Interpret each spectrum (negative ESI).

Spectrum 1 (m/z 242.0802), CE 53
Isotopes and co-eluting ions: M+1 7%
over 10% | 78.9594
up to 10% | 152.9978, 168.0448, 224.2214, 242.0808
Ion C7H17NO6P-, likely [M-H]- of C7H18NO6P; structure open. Likely class: Organic phosphoric acids and derivatives. (p = 1.00). Retention 13.4 min.
Peak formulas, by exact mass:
- 78.9594 O3P-
- 242.0808 precursor
Candidates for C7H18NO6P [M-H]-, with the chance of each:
- CN(C)CCOP(=O)(O)OCC(O)CO: 0.30
- none of these: 0.70

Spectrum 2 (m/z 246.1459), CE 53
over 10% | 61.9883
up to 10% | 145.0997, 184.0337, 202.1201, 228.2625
Composition C10H20N3O4-; not identified further. (p = 0.95). Retention 18.4 min.

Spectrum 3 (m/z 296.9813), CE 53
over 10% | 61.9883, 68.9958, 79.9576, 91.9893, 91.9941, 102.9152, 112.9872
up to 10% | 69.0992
Composition C5H4F6NaO6-; not identified further. This ion alone may not settle the call. (p = 0.94). Retention 28.3 min.

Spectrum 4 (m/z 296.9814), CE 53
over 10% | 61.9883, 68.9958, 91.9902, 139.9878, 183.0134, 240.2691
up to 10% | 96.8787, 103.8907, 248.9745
Composition C5H4F6NaO6-; not identified further. This ion alone may not settle the call. (p = 0.94). Retention 28.7 min.

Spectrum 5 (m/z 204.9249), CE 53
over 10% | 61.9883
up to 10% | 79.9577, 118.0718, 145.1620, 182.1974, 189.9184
Unassigned. Retention 31.5 min.

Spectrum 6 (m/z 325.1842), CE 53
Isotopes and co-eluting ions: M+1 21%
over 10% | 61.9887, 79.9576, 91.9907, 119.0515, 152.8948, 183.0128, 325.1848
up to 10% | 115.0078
Composition C18H29O3S-; not identified further. Likely class: Benzene and substituted derivatives. (p = 1.00). Retention 32.5 min.
Peak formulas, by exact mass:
- 183.0128 C8H7O3S-
- 325.1848 precursor

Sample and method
MS platform: Thermo Q Exactive Orbitrap
Sample metadata: run type: pooled QC; sample source: Quality Control; chromatography: HILIC; Merck SeQuant ZIC-HILIC (150 x 2.1 mm, 5 µm); treatment group: Quality Control
Title: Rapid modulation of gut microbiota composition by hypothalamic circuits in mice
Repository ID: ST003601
